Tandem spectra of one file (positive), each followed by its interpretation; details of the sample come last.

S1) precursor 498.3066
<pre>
59.050 [15.2] "C3H7O+"
71.050 [24.1] "C4H7O+"
95.086 [9.5] "C7H11+"
99.044 [100.0] "C5H7O2+"
107.086 [10.7] "C8H11+"
113.060 [9.1] "C6H9O2+"
119.086 [11.8] "C9H11+"
121.101 [11.0] "C9H13+"
133.102 [15.8] "C10H13+"
139.076 [22.6] "C8H11O2+"
145.102 [13.0] "C11H13+"
159.117 [10.8] "C12H15+"
171.117 [9.2] "C13H15+"
173.097 [14.0] "C12H13O+"
225.128 [10.6] "C16H17O+"
227.144 [10.6] "C16H19O+"
253.159 [11.0] "C18H21O+"
271.169 [9.6] "C18H23O2+"
367.191 [15.1] "C23H27O4+"
367.227 [11.4] "C24H31O3+"
403.248 [9.3] "C24H35O5+"
409.238 [18.5] "C26H33O4+"
427.249 [31.8] "C26H35O5+"
445.259 [16.2] "C26H37O6+"
463.269 [53.5] "C26H39O7+"
464.273 [15.8]
481.280 [85.9] "C26H41O8+"
482.284 [32.8]
</pre>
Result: Ion C26H44NO8+, likely [M+NH4]+ of C26H40O8; structure open. tR 215 s.

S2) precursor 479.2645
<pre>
69.070 [11.9] "C5H9+"
71.049 [35.2] "C4H7O+"
99.044 [100.0] "C5H7O2+"
119.086 [11.7] "C9H11+"
133.102 [12.0] "C10H13+"
145.102 [11.6] "C11H13+"
147.117 [13.2] "C11H15+"
159.117 [11.6] "C12H15+"
171.117 [11.1] "C13H15+"
173.096 [10.0] "C12H13O+"
183.117 [13.5] "C14H15+"
185.133 [9.8] "C14H17+"
187.112 [9.8] "C13H15O+"
187.148 [14.5] "C14H19+"
189.128 [10.0] "C13H17O+"
201.128 [10.1] "C14H17O+"
205.123 [17.9] "C13H17O2+"
207.138 [13.7] "C13H19O2+"
225.128 [11.8] "C16H17O+"
229.159 [19.3] "C16H21O+"
247.169 [82.7] "C16H23O2+"
248.173 [13.1]
379.227 [11.5] "C25H31O3+"
407.222 [26.5] "C26H31O4+"
408.225 [9.3]
425.233 [25.0] "C26H33O5+"
461.254 [12.3] "C26H37O7+"
479.264 [9.7] "C26H39O8+ precursor"
</pre>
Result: Ion formula C26H39O8+; adduct and structure open. tR 212 s.

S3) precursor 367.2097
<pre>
67.055 [5.8] "C5H7+"
79.054 [5.0] "C6H7+"
81.034 [5.0] "C5H5O+"
81.070 [8.0] "C6H9+"
85.029 [8.7] "C4H5O2+"
93.070 [6.4] "C7H9+"
95.049 [9.8] "C6H7O+"
95.086 [7.7] "C7H11+"
99.044 [11.4] "C5H7O2+"
105.070 [7.2] "C8H9+"
109.029 [5.7] "C6H5O2+"
109.101 [6.8] "C8H13+"
119.086 [5.7] "C9H11+"
125.060 [7.4] "C7H9O2+"
131.050 [7.8] "C9H7O+"
133.102 [7.1] "C10H13+"
141.055 [8.9] "C7H9O3+"
155.070 [24.4] "C8H11O3+"
161.096 [5.3] "C11H13O+"
167.070 [10.0] "C9H11O3+"
172.043 [7.6]
177.055 [17.5] "C10H9O3+"
275.201 [6.3] "C18H27O2+"
287.128 [15.1]
315.123 [6.7]
333.134 [5.7]
350.233 [6.7]
367.210 [100.0] "C18H32NaO6+ precursor"
</pre>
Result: Ion C18H32NaO6+, likely [M+Na]+ of C18H32O6; structure open. Another ion of the same compound would help confirm this. tR 218 s.

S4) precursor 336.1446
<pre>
67.055 [3.9]
81.070 [11.8] "C6H9+"
86.097 [5.0] "C5H12N+"
91.054 [3.4]
93.070 [7.9] "C7H9+"
95.086 [12.4] "C7H11+"
99.044 [8.3] "C5H7O2+"
105.070 [7.3] "C8H9+"
107.086 [9.3] "C8H11+"
109.101 [7.5] "C8H13+"
119.086 [13.7] "C9H11+"
121.102 [6.2] "C9H13+"
131.086 [5.5] "C10H11+"
133.102 [7.4] "C10H13+"
135.117 [4.1] "C10H15+"
136.076 [3.6]
138.092 [20.1] "C8H12NO+"
139.040 [5.6] "C7H7O3+"
145.101 [5.5] "C11H13+"
147.117 [6.0] "C11H15+"
159.117 [5.6] "C12H15+"
164.071 [100.0] "C9H10NO2+"
165.074 [9.2]
173.133 [4.1] "C13H17+"
187.149 [3.7]
208.097 [26.3] "C11H14NO3+"
276.123 [9.0] "C15H18NO4+"
301.217 [4.2]
</pre>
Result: Best ion formula, uncertain: C17H22NO6+. tR 219 s.

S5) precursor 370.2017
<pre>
81.070 [3.5]
93.070 [2.6]
95.086 [2.8]
99.044 [3.2]
107.086 [2.5]
109.029 [2.2]
109.101 [2.6]
119.086 [100.0] "C9H11+"
120.089 [8.0]
121.101 [2.5]
133.102 [2.7]
136.040 [14.8] "C7H6NO2+"
141.055 [4.9] "C7H9O3+"
154.050 [20.9] "C7H8NO3+"
155.053 [2.3]
155.071 [2.5]
159.065 [2.6]
161.096 [4.2] "C11H13O+"
176.071 [3.8]
177.055 [3.7]
194.082 [31.8] "C10H12NO3+"
195.085 [2.9]
</pre>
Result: Ion formula C22H28NO4+; adduct and structure open. Class: Benzene and substituted derivatives. tR 227 s.

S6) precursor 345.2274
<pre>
67.055 [27.3] "C5H7+"
69.070 [18.7] "C5H9+"
79.054 [24.6] "C6H7+"
81.070 [47.9] "C6H9+"
83.086 [20.3] "C6H11+"
93.070 [34.6] "C7H9+"
95.086 [27.8] "C7H11+"
97.101 [36.0] "C7H13+"
107.086 [29.7] "C8H11+"
109.101 [18.6] "C8H13+"
119.086 [25.2] "C9H11+"
121.101 [91.9] "C9H13+"
125.096 [43.1] "C8H13O+"
131.086 [18.2] "C10H11+"
133.102 [20.1] "C10H13+"
139.112 [49.7] "C9H15O+"
149.096 [21.3] "C10H13O+"
185.118 [22.5] "C10H17O3+"
189.113 [20.8] "C9H17O4+"
193.123 [23.4]
203.128 [46.9] "C10H19O4+"
211.133 [38.7] "C12H19O3+"
220.097 [44.3]
255.174 [19.7] "C18H23O+"
273.185 [72.5] "C18H25O2+"
291.196 [100.0] "C18H27O3+"
292.199 [21.5]
309.206 [30.1] "C18H29O4+"
</pre>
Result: Ion C18H33O6+, likely [M+H]+ of C18H32O6; structure open. tR 217 s.
Possible structures for C18H32O6 [M+H]+ (probability): 0.13 delta14-9-PhytoF, CCC(O)C=CC(O)C1CC(O)C(CCCCCCCC(=O)O)O1; 0.08 FA 18:2+4O, CCC(O)C1CC(O)C(C=CC(O)CCCCCCCC(=O)O)O1; 0.06 delta10-13-PhytoF, CCC1OC(C(O)C=CC(O)CCCCCCCC(=O)O)CC1O; 0.04 delta14-10-PhytoF, CCC(O)C=CC1OC(C(O)CCCCCCCC(=O)O)CC1O; 0.69 other

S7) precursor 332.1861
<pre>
81.070 [6.5] "C6H9+"
93.070 [6.3] "C7H9+"
95.086 [6.2] "C7H11+"
105.070 [4.7] "C8H9+"
107.049 [13.4] "C7H7O+"
107.086 [3.1]
109.101 [3.7]
119.086 [3.6]
121.065 [44.7] "C8H9O+"
121.102 [4.1] "C9H13+"
122.068 [4.0]
133.065 [92.8] "C9H9O+"
134.069 [9.6]
145.101 [3.3]
147.081 [100.0] "C10H11O+"
148.084 [10.3]
149.060 [58.5] "C9H9O2+"
150.063 [5.4]
151.076 [5.0] "C9H11O2+"
159.081 [9.4] "C11H11O+"
177.092 [5.8] "C11H13O2+"
271.145 [2.9]
279.138 [9.3] "C19H19O2+"
279.233 [3.0]
297.149 [10.1] "C19H21O3+"
297.185 [3.6]
298.152 [3.1]
315.196 [6.0]
</pre>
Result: Ion C19H26NO4+, likely [M+NH4]+ of C19H22O4; structure open. tR 223 s.

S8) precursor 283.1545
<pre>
79.055 [14.7] "C6H7+"
81.070 [19.6] "C6H9+"
87.044 [16.7] "C4H7O2+"
105.070 [35.7] "C8H9+"
107.086 [81.0] "C8H11+"
113.060 [21.0] "C6H9O2+"
115.039 [27.9] "C5H7O3+"
121.102 [15.6] "C9H13+"
123.117 [17.9] "C9H15+"
131.053 [24.7]
131.086 [18.0] "C10H11+"
139.076 [18.2] "C8H11O2+"
145.102 [35.1] "C11H13+"
153.091 [24.1] "C9H13O2+"
165.055 [15.2] "C9H9O3+"
173.133 [27.3] "C13H17+"
183.118 [16.0] "C14H15+"
191.107 [52.2] "C12H15O2+"
201.128 [50.5] "C14H17O+"
219.102 [17.7] "C13H15O3+"
219.138 [100.0] "C14H19O2+"
223.097 [16.3] "C12H15O4+"
229.122 [20.6] "C15H17O2+"
237.149 [23.7] "C14H21O3+"
246.122 [18.4]
247.133 [80.9] "C15H19O3+"
248.137 [15.1]
265.144 [30.8] "C15H21O4+"
</pre>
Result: Ion formula C15H23O5+; adduct and structure open. Class: Prenol lipids. tR 212 s.

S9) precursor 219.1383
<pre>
69.034 [72.4] "C4H5O+"
79.055 [12.0] "C6H7+"
81.070 [12.6] "C6H9+"
91.054 [17.0] "C7H7+"
91.888 [14.6]
93.070 [16.5] "C7H9+"
95.086 [17.9] "C7H11+"
105.070 [44.4] "C8H9+"
107.086 [63.8] "C8H11+"
119.086 [29.1] "C9H11+"
121.102 [15.0] "C9H13+"
123.081 [14.2] "C8H11O+"
131.086 [40.6] "C10H11+"
133.102 [14.6] "C10H13+"
139.076 [30.4] "C8H11O2+"
145.102 [84.9] "C11H13+"
147.117 [39.6] "C11H15+"
149.097 [13.0] "C10H13O+"
157.102 [19.8] "C12H13+"
159.117 [28.8] "C12H15+"
173.133 [44.3] "C13H17+"
174.137 [17.6]
175.112 [18.6] "C12H15O+"
183.118 [22.6] "C14H15+"
191.071 [16.8]
191.144 [42.6] "C13H19O+"
201.128 [37.8] "C14H17O+"
219.138 [100.0] "C14H19O2+ precursor"
</pre>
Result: Ion formula C14H19O2+; adduct and structure open. May be an in-source fragment of S8. tR 214 s.

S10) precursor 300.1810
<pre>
69.034 [8.6] "C4H5O+"
91.054 [7.8] "C7H7+"
105.070 [14.4] "C8H9+"
107.086 [52.9] "C8H11+"
113.060 [10.1] "C6H9O2+"
131.086 [13.6] "C10H11+"
139.076 [70.0] "C8H11O2+"
145.102 [15.0] "C11H13+"
147.117 [10.5] "C11H15+"
153.091 [8.6] "C9H13O2+"
173.133 [20.7] "C13H17+"
183.117 [22.7] "C14H15+"
191.107 [23.3] "C12H15O2+"
191.143 [21.7] "C13H19O+"
201.128 [64.1] "C14H17O+"
202.131 [9.1]
203.144 [11.9] "C14H19O+"
219.138 [100.0] "C14H19O2+"
220.141 [18.2]
221.154 [14.3] "C14H21O2+"
229.123 [15.6] "C15H17O2+"
237.149 [26.8] "C14H21O3+"
246.121 [12.7]
247.133 [71.4] "C15H19O3+"
248.137 [12.3]
264.132 [7.9]
265.144 [57.7] "C15H21O4+"
266.147 [10.3]
</pre>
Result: Ion formula C15H26NO5+; adduct and structure open. tR 213 s.

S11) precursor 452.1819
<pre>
107.049 [6.5] "C7H7O+"
110.072 [14.2] "C5H8N3+"
119.086 [7.4] "C9H11+"
133.065 [27.7] "C9H9O+"
134.069 [15.0]
152.071 [4.5] "C8H10NO2+"
156.077 [10.1] "C6H10N3O2+"
164.034 [7.4] "C8H6NO3+"
229.134 [27.8] "C14H17N2O+"
230.137 [4.8]
271.145 [20.5] "C16H19N2O2+"
272.148 [4.8]
286.108 [25.9] "C16H16NO4+"
287.111 [42.8] "C11H17N3O6+•"
288.114 [9.2]
289.155 [40.7] "C16H21N2O3+"
290.158 [5.7]
299.140 [4.4] "C17H19N2O3+"
310.095 [4.0]
311.103 [7.4] "C17H15N2O4+"
346.155 [4.6] "C21H20N3O2+"
392.160 [9.0] "C22H22N3O4+"
406.176 [7.4] "C23H24N3O4+"
416.161 [6.3] "C24H22N3O4+"
418.069 [4.0]
434.171 [70.4] "C24H24N3O5+"
435.175 [22.9]
452.182 [100.0] "C24H26N3O6+ precursor"
</pre>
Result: Ion formula C24H26N3O6+; adduct and structure open. tR 216 s.

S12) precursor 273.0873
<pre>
67.055 [1.1]
81.034 [1.1]
81.070 [2.2] "C6H9+"
91.890 [1.1]
93.070 [1.4] "C7H9+"
95.085 [1.1]
105.070 [1.2]
107.086 [1.1]
113.060 [1.2]
120.045 [1.4]
135.117 [1.1]
149.133 [1.2]
159.117 [2.3]
171.092 [1.4]
173.133 [1.1]
177.128 [1.5]
195.139 [2.8]
199.087 [5.5] "C12H11N2O+"
212.071 [1.3]
219.138 [2.1]
227.081 [7.5] "C13H11N2O2+"
228.085 [1.7]
229.097 [1.8] "C13H13N2O2+"
240.053 [4.3] "C13H8N2O3+•"
255.077 [35.1] "C14H11N2O3+"
256.080 [7.2]
257.092 [10.6]
273.087 [100.0] "C14H13N2O4+ precursor"
</pre>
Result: Ion C14H13N2O4+, likely [M+H]+ of C14H12N2O4; structure open. tR 225 s.

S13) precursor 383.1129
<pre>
75.044 [3.6] "C3H7O2+"
81.034 [8.5] "C5H5O+"
81.070 [3.4] "C6H9+"
85.029 [8.6] "C4H5O2+"
93.070 [4.2] "C7H9+"
95.049 [7.6] "C6H7O+"
95.086 [5.8] "C7H11+"
97.028 [4.1] "C5H5O2+"
99.044 [10.4] "C5H7O2+"
105.070 [4.0] "C8H9+"
107.086 [3.1] "C8H11+"
109.029 [4.9] "C6H5O2+"
111.044 [5.3] "C6H7O2+"
113.060 [3.6] "C6H9O2+"
125.060 [4.0] "C7H9O2+"
127.039 [6.8] "C6H7O3+"
127.076 [3.1] "C7H11O2+"
137.060 [4.2] "C8H9O2+"
141.055 [10.9] "C7H9O3+"
145.029 [3.7] "C9H5O2+"
153.055 [5.6] "C8H9O3+"
155.071 [25.5] "C8H11O3+"
159.065 [9.0] "C7H11O4+"
177.055 [5.3] "C10H9O3+"
182.050 [4.1]
201.055 [3.4] "C12H9O3+"
250.112 [3.7]
383.113 [100.0] "C21H19O7+ precursor"
</pre>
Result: Best ion formula, uncertain: C21H19O7+. tR 224 s.

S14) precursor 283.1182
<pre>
89.060 [14.3] "C4H9O2+"
91.054 [26.3] "C7H7+"
95.086 [14.9] "C7H11+"
105.070 [38.6] "C8H9+"
107.086 [28.6] "C8H11+"
109.101 [17.9] "C8H13+"
131.086 [17.6] "C10H11+"
135.081 [16.7] "C9H11O+"
145.102 [30.7] "C11H13+"
151.112 [36.3] "C10H15O+"
163.076 [15.1] "C10H11O2+"
165.055 [36.7] "C9H9O3+"
173.097 [20.7] "C12H13O+"
191.107 [64.9] "C12H15O2+"
201.092 [31.0] "C13H13O2+"
201.128 [19.9]
205.086 [15.5] "C12H13O3+"
219.102 [86.2] "C13H15O3+"
219.138 [16.5]
220.105 [15.5]
221.154 [35.5]
223.097 [16.0] "C12H15O4+"
229.086 [41.6] "C14H13O3+"
237.112 [58.6] "C13H17O4+"
247.097 [100.0] "C14H15O4+"
247.133 [36.5]
265.107 [75.9] "C14H17O5+"
283.118 [15.0] "C14H19O6+ precursor"
</pre>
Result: Ion C14H19O6+, likely [M+H]+ of C14H18O6; structure open. tR 220 s.

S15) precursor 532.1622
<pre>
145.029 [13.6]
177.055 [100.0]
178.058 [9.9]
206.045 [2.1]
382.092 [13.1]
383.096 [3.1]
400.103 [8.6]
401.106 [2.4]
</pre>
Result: Unassigned. tR 221 s.

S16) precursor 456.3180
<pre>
59.050 [89.7] "C3H7O+"
60.053 [2.5]
69.070 [2.5]
81.034 [2.8]
81.070 [3.1]
95.049 [6.2] "C6H7O+"
95.086 [3.2]
99.044 [3.7]
103.075 [17.0] "C5H11O2+"
107.050 [2.1]
107.086 [4.0]
117.091 [5.4] "C6H13O2+"
121.102 [2.9]
131.071 [100.0] "C6H11O3+"
132.074 [5.4]
145.102 [2.1]
155.071 [4.6] "C8H11O3+"
179.035 [3.8]
227.180 [4.3] "C17H23+"
303.160 [3.3]
439.292 [2.0]
</pre>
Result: Ion C21H46NO9+, likely [M+NH4]+ of C21H42O9; structure open. tR 225 s.
Possible structures for C21H42O9 [M+NH4]+ (probability): 0.12 CC(O)COC(C)COC(C)COC(C)COC(C)COC(C)COC(C)C(=O)O (in silico); 0.88 other

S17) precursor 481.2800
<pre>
59.050 [18.1] "C3H7O+"
69.070 [12.1] "C5H9+"
71.050 [23.6] "C4H7O+"
81.070 [12.1] "C6H9+"
95.086 [11.8] "C7H11+"
99.044 [100.0] "C5H7O2+"
107.086 [14.3] "C8H11+"
113.060 [11.6] "C6H9O2+"
119.086 [16.4] "C9H11+"
121.102 [14.5] "C9H13+"
133.102 [17.8] "C10H13+"
139.076 [28.8] "C8H11O2+"
145.101 [12.5] "C11H13+"
147.117 [10.5] "C11H15+"
157.101 [9.5] "C12H13+"
159.117 [11.9] "C12H15+"
161.096 [13.3] "C11H13O+"
171.117 [12.7] "C13H15+"
173.097 [10.5] "C12H13O+"
173.133 [9.5] "C13H17+"
209.133 [10.7] "C16H17+"
211.112 [11.0] "C15H15O+"
225.128 [12.8] "C16H17O+"
367.191 [11.1] "C23H27O4+"
409.238 [18.1] "C26H33O4+"
427.249 [23.1] "C26H35O5+"
463.269 [24.1] "C26H39O7+"
481.279 [23.0] "C26H41O8+ precursor"
</pre>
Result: Best ion formula, uncertain: C26H41O8+. tR 215 s.

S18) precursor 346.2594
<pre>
67.055 [36.4] "C5H7+"
69.070 [22.0] "C5H9+"
81.070 [45.6] "C6H9+"
83.086 [20.2] "C6H11+"
93.070 [33.3] "C7H9+"
95.086 [37.8] "C7H11+"
97.101 [21.7] "C7H13+"
105.070 [21.2] "C8H9+"
107.086 [51.1] "C8H11+"
109.101 [65.0] "C8H13+"
119.086 [27.2] "C9H11+"
121.101 [29.0] "C9H13+"
125.096 [26.6] "C8H13O+"
133.102 [34.2] "C10H13+"
145.102 [17.7] "C11H13+"
147.117 [16.9] "C11H15+"
149.096 [17.1] "C10H13O+"
149.133 [24.8] "C11H17+"
155.107 [67.1] "C9H15O2+"
159.117 [19.7] "C12H15+"
173.118 [100.0] "C9H17O3+"
189.113 [19.8] "C9H17O4+"
195.139 [43.0]
243.149 [30.7]
275.201 [94.3] "C18H27O2+"
276.204 [17.9]
293.211 [25.4] "C18H29O3+"
303.171 [26.6]
</pre>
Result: Ion C18H36NO5+, likely [M+NH4]+ of C18H32O5; structure open. Class: Fatty Acyls. tR 221 s.

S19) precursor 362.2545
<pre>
67.055 [17.5] "C5H7+"
69.070 [13.3] "C5H9+"
79.054 [17.8] "C6H7+"
81.070 [25.8] "C6H9+"
93.070 [20.9] "C7H9+"
95.049 [11.3] "C6H7O+"
95.086 [19.2] "C7H11+"
97.101 [20.7] "C7H13+"
107.086 [23.2] "C8H11+"
109.101 [14.0] "C8H13+"
119.086 [15.1] "C9H11+"
121.101 [49.1] "C9H13+"
123.081 [11.5] "C8H11O+"
125.096 [30.3] "C8H13O+"
131.086 [13.7] "C10H11+"
139.112 [29.1] "C9H15O+"
175.112 [12.5] "C12H15O+"
185.118 [17.1] "C10H17O3+"
189.113 [14.4] "C9H17O4+"
193.123 [17.7] "C12H17O2+"
203.128 [44.4] "C10H19O4+"
211.133 [30.3]
255.175 [11.4]
273.185 [66.7] "C18H25O2+"
291.196 [100.0] "C18H27O3+"
292.199 [26.4]
309.206 [48.4] "C18H29O4+"
310.210 [11.9]
</pre>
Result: Ion C18H36NO6+, likely [M+NH4]+ of C18H32O6; structure open. tR 219 s.
Possible structures for C18H32O6 [M+NH4]+ (probability): 0.15 delta14-10-PhytoF, CCC(O)C=CC1OC(C(O)CCCCCCCC(=O)O)CC1O; 0.07 delta14-9-PhytoF, CCC(O)C=CC(O)C1CC(O)C(CCCCCCCC(=O)O)O1; 0.04 FA 18:2+4O, CCC(O)C1CC(O)C(C=CC(O)CCCCCCCC(=O)O)O1; 0.03 9-hydroxy-10-oxooctadecanedioic acid, O=C(O)CCCCCCCC(=O)C(O)CCCCCCCC(=O)O; 0.71 other

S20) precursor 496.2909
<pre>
69.070 [11.3] "C5H9+"
71.049 [31.0] "C4H7O+"
99.044 [100.0] "C5H7O2+"
119.086 [9.4] "C9H11+"
133.101 [11.6] "C10H13+"
147.117 [12.2] "C11H15+"
159.117 [12.3] "C12H15+"
171.117 [9.4] "C13H15+"
183.117 [11.5] "C14H15+"
187.149 [15.8] "C14H19+"
189.128 [11.4] "C13H17O+"
201.128 [9.6] "C14H17O+"
205.123 [19.2] "C13H17O2+"
207.138 [14.1] "C13H19O2+"
225.127 [10.0] "C16H17O+"
229.159 [20.9] "C16H21O+"
247.169 [90.7] "C16H23O2+"
248.173 [15.9]
379.227 [12.4] "C25H31O3+"
407.222 [35.8] "C26H31O4+"
408.225 [11.0]
425.232 [45.8] "C26H33O5+"
426.236 [15.0]
443.243 [11.2] "C26H35O6+"
461.254 [30.2] "C26H37O7+"
462.257 [10.2]
479.264 [61.4] "C26H39O8+"
480.268 [20.6]
</pre>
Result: Ion C26H42NO8+, likely [M+NH4]+ of C26H38O8; structure open. tR 211 s.

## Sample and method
Organism or sample type: Homo sapiens
Instrument: Q Exactive
Preparation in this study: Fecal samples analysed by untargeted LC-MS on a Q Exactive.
Clinical group: inflammatory bowel disease
Material: feces
Title: IBD Stool Samples Metabolomics
